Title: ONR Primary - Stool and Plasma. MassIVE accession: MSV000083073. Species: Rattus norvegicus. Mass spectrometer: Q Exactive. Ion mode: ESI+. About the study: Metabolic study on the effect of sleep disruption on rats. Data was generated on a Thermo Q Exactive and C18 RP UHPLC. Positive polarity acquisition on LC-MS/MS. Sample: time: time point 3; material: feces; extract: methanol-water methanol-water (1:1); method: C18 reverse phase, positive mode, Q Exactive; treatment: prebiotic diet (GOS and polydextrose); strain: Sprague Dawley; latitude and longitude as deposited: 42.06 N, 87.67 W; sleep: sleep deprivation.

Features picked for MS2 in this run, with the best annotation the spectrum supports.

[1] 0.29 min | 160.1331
strong (>30%): 101.0601 [C5H9O2+ (C3H9N lost)] 160.1331 [C8H18NO2+ precursor]
medium (5-30%): 55.0550 [C4H7+] 60.0815 [C3H10N+] 70.0658 [C4H8N+ (C4H10O2 lost)] 83.0497 [C5H7O+ (C3H11NO lost)] 113.0712
weak (<5%): 133.0344 148.0470
Interpretation: Composition C8H18NO2+; not identified further.

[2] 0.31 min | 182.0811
strong (>30%): 123.0442 [C7H7O2+ (C2H5NO lost)] 136.0757 [C8H10NO+ (CH2O2 lost)] 137.1073 165.0545 [C9H9O3+ (NH3 lost)]
medium (5-30%): 69.0342 91.0547 [C7H7+ (C2H5NO3 lost)] 119.0179 119.0493 [C8H7O+ (CH5NO2 lost)] 123.0919 138.1109 147.0439 [C9H7O2+ (H2O + NH3 lost)] 182.0807 [C9H12NO3+ precursor]
weak (<5%): 85.0288 95.0495 [C6H7O+ (C3H5NO2 lost)] 125.0179 147.0309
Interpretation: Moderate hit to Tyrosine, NC(Cc1ccc(O)cc1)C(=O)O; C9H11NO3 as [M+H]+. The formula is firmer than the structure.

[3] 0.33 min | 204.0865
strong (>30%): 84.0449 [C4H6NO+] 84.0813 [C5H10N+] 126.0550 [C6H8NO2+ (C2H6O3 lost)] 129.1021 130.0863 [C6H12NO2+ (C2H2O3 lost)] 131.0577 138.0548 [C7H8NO2+ (CH6O3 lost)] 140.0704 [C7H10NO2+ (CH2O2 + H2O lost)] 144.0654 [C6H10NO3+ (C2H4O2 lost)] 158.0810 [C7H12NO3+ (CH2O2 lost)] 186.0781 186.1121 195.0361 204.0867 [C8H14NO5+ precursor]
medium (5-30%): 70.0657 [C4H8N+] 72.0814 [C4H10N+] 98.0603 [C5H8NO+] 116.0708 [C5H10NO2+ (C3H4O3 lost)] 122.0601 [C7H8NO+ (CH6O4 lost)] 140.1067 168.0653 [C8H10NO3+ (2 H2O lost)] 183.0413
Interpretation: Composition C8H14NO5+; not identified further.

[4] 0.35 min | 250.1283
strong (>30%): 186.1123 [C9H16NO3+ (CH2O2 + H2O lost)] 214.1071 [C10H16NO4+ (2 H2O lost)] 232.1177 [C10H18NO5+ (H2O lost)]
medium (5-30%): 70.0657 [C4H8N+] 72.0814 [C4H10N+] 84.0813 [C5H10N+] 100.0759 [C5H10NO+] 101.0600 [C5H9O2+] 102.0917 [C5H12NO+] 118.0863 [C5H12NO2+] 130.0862 [C6H12NO2+] 131.0578 150.0911 [C9H12NO+] 168.1017 [C9H14NO2+ (CH6O4 lost)] 196.0967 [C10H14NO3+ (3 H2O lost)] 204.1228 [C9H18NO4+ (CH2O2 lost)] 250.1308 [C10H20NO6+ precursor]
weak (<5%): 84.0448 [C4H6NO+] 153.0403 [C4H9O6+ (C6H11N lost)] 233.1202
Interpretation: Likely formula C10H19NO6 ([M+H]+, ion C10H20NO6+).
Chance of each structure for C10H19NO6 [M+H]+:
- CC(C)C(NCC1(O)OCC(O)C1O)C(=O)O (in silico) (0.12)
- CC(C)C(NCC(=O)C(O)C(O)CO)C(=O)O (0.08)
- something else (0.80)

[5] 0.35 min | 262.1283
strong (>30%): 72.0814 [C4H10N+] 81.0341 [C5H5O+] 84.0813 [C5H10N+] 85.0289 [C4H5O2+] 86.0969 [C5H12N+] 97.0288 [C5H5O2+] 130.0862 [C6H12NO2+] 180.0653 [C9H10NO3+ (C2H10O3 lost)] 216.1226 [C10H18NO4+ (CH2O2 lost)] 244.1187 [C11H18NO5+ (H2O lost)]
medium (5-30%): 84.0449 [C4H6NO+] 85.0846 118.0864 [C5H12NO2+] 127.0214 128.0709 [C6H10NO2+] 130.0500 [C5H8NO3+] 196.0972 [C10H14NO3+ (CH6O3 lost)] 198.1120 [C10H16NO3+ (CH2O2 + H2O lost)] 216.0886 226.0707 243.1339 244.0800
Interpretation: Lipid: CAR 4:1;O2 (C11H19NO6, [M+H]+). The places of the oxygens and of any double bond are not determined.

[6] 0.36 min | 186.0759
strong (>30%): 126.0550 [C6H8NO2+ (C2H4O2 lost)] 138.0549 [C7H8NO2+ (CH4O2 lost)] 144.0654 [C6H10NO3+ (C2H2O lost)] 167.1178
medium (5-30%): 60.0451 [C2H6NO+] 84.0449 [C4H6NO+] 84.0813 [C5H10N+] 96.0448 [C5H6NO+ (C3H6O3 lost)] 97.0288 [C5H5O2+ (C3H7NO2 lost)] 98.0604 [C5H8NO+ (C3H4O3 lost)] 109.0285 [C6H5O2+ (C2H7NO2 lost)] 114.0915 [C6H12NO+ (C2O3 lost)] 140.0705 [C7H10NO2+ (CH2O2 lost)] 168.0654 [C8H10NO3+ (H2O lost)] 168.1216 186.0763 [C8H12NO4+ precursor]
weak (<5%): 70.0657 [C4H8N+] 123.0917 127.0391 [C6H7O3+ (C2H5NO lost)]
Interpretation: Composition C8H12NO4+; not identified further.
Chance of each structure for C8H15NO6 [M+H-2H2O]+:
- N-acetylglucosamine, CC(=O)NC1C(O)OC(CO)C(O)C1O (0.13)
- N-Acetyl-D-Mannosamine, CC(=O)NC(C=O)C(O)C(O)C(O)CO (0.04)
- something else (0.83)

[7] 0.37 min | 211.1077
strong (>30%): 167.1178 [C9H15N2O+ (CO2 lost)] 211.1074 [C10H15N2O3+ precursor]
medium (5-30%): 122.0842 123.0917 [C7H11N2+ (C3H4O3 lost)] 151.0863 [C8H11N2O+ (C2H4O2 lost)] 201.0183
weak (<5%): 84.9602 151.1227
Interpretation: Composition C10H15N2O3+; not identified further.

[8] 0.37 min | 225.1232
strong (>30%): 225.1230 [C11H17N2O3+ precursor]
medium (5-30%): 84.0813 [C5H10N+] 101.0601 [C5H9O2+] 108.0448 [C6H6NO+] 109.0763 [C6H9N2+] 123.0918 [C7H11N2+] 126.0550 [C6H8NO2+ (C5H9NO lost)] 135.0916 [C8H11N2+ (C3H6O3 lost)] 153.1021 [C8H13N2O+ (C3H4O2 lost)] 179.1177 [C10H15N2O+ (CH2O2 lost)] 181.0972 [C9H13N2O2+ (C2H4O lost)] 181.1333 [C10H17N2O+ (CO2 lost)]
weak (<5%): 55.0550 [C4H7+] 80.0498 [C5H6N+] 83.0497 [C5H7O+] 95.0608 [C5H7N2+] 110.0718 137.1072 [C8H13N2+ (C3H4O3 lost)] 156.0764 163.0862 [C9H11N2O+ (C2H6O2 lost)] 165.1386 198.0870
Interpretation: Likely formula C11H16N2O3 ([M+H]+, ion C11H17N2O3+).

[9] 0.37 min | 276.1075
strong (>30%): 126.0550 [C6H8NO2+] 138.0549 [C7H8NO2+]
medium (5-30%): 84.0449 [C4H6NO+] 86.0969 [C5H12N+] 88.0397 [C3H6NO2+] 96.0447 [C5H6NO+] 97.0288 [C5H5O2+] 98.0604 [C5H8NO+] 127.0389 [C6H7O3+] 132.1019 [C6H14NO2+] 144.0654 [C6H10NO3+] 159.0276 168.0653 [C8H10NO3+] 186.0759 [C8H12NO4+ (C3H6O3 lost)] 212.1279 230.1384 258.1332
weak (<5%): 144.1017 [C7H14NO2+] 210.1124
Interpretation: Composition C11H18NO7+; not identified further.
Chance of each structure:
- CC(O)=NC1C2OCC(O2)C(O)C1OC(C)C(=O)O as [M+H]+ (0.18)
- N-Acetylmuramic Acid, CC(=O)NC1C(O)OC(CO)C(O)C1OC(C)C(=O)O as [M+H-H2O]+ (0.16)
- something else (0.66)

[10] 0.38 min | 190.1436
strong (>30%): 101.0600 [C5H9O2+ (C4H11NO lost)] 190.1436 [C9H20NO3+ precursor]
medium (5-30%): 55.0550 [C4H7+] 72.0814 [C4H10N+] 73.0654 [C4H9O+] 82.0656 [C5H8N+] 84.0813 [C5H10N+] 90.0918 [C4H12NO+] 100.0760 [C5H10NO+ (C4H10O2 lost)] 112.0759 [C6H10NO+ (C3H10O2 lost)] 126.0913 [C7H12NO+ (C2H8O2 lost)] 130.0862 [C6H12NO2+ (C3H8O lost)] 144.1018 [C7H14NO2+ (C2H6O lost)] 154.1224 [C9H16NO+ (2 H2O lost)] 172.1330 [C9H18NO2+ (H2O lost)]
weak (<5%): 56.0502 [C3H6N+] 70.0657 [C4H8N+] 83.0496 [C5H7O+] 86.0969 [C5H12N+] 118.0865 [C5H12NO2+ (C4H8O lost)] 126.1277 [C8H16N+ (CH2O2 + H2O lost)] 129.1022
Interpretation: Likely formula C9H19NO3 ([M+H]+, ion C9H20NO3+).
Chance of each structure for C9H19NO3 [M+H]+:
- CC(O)C(C)NCCCCC(=O)O (in silico) (0.08)
- 5-(4-hydroxybutylamino)pentanoic acid, O=C(O)CCCCNCCCCO (0.07)
- something else (0.85)

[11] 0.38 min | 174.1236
strong (>30%): 174.1237 [C7H16N3O2+ precursor]
medium (5-30%): 57.0455 [C2H5N2+] 60.0563 70.0658 [C4H8N+] 71.0610 [C3H7N2+] 84.0449 [C4H6NO+ (C3H10N2O lost)] 87.0445 [C4H7O2+ (C3H9N3 lost)] 104.0709 [C4H10NO2+ (C3H6N2 lost)] 128.1070 130.0498 143.0814 [C6H11N2O2+ (CH5N lost)] 157.0606
weak (<5%): 56.9655 72.0814 [C4H10N+] 86.0605 [C4H8NO+ (C3H8N2O lost)] 88.0874 [C3H10N3+ (C4H6O2 lost)] 111.0556 [C5H7N2O+ (C2H9NO lost)] 114.0551 [C5H8NO2+ (C2H8N2 lost)] 116.0707 [C5H10NO2+ (C2H6N2 lost)] 125.0710 [C6H9N2O+ (CH7NO lost)] 128.0707 [C6H10NO2+ (CH6N2 lost)] 129.0658 [C5H9N2O2+ (C2H7N lost)]
Interpretation: Likely formula C7H15N3O2 ([M+H]+, ion C7H16N3O2+). Class: Carboxylic acids and derivatives.
Chance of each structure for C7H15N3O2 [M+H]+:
- CN=C(NC)NCCCC(=O)O (in silico) (0.21)
- something else (0.79)

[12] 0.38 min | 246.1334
strong (>30%): 86.0969 [C5H12N+] 200.1280 [C10H18NO3+ (CH2O2 lost)] 228.1228 [C11H18NO4+ (H2O lost)] 246.1333 [C11H20NO5+ precursor]
medium (5-30%): 72.0814 [C4H10N+] 87.0320 98.0968 [C6H12N+] 108.0446 [C6H6NO+] 114.0552 [C5H8NO2+] 131.0577 164.1069 [C10H14NO+ (CH6O4 lost)] 182.1175 [C10H16NO2+ (CH2O2 + H2O lost)] 210.1122 [C11H16NO3+ (2 H2O lost)] 218.1384 [C10H20NO4+ (CO lost)]
weak (<5%): 88.0398 [C3H6NO2+] 99.0444 [C5H7O2+] 154.0499 190.0708 [C7H12NO5+ (C4H8 lost)] 201.1317 229.1544
Interpretation: Composition C11H20NO5+; not identified further. Class: Carboxylic acids and derivatives.
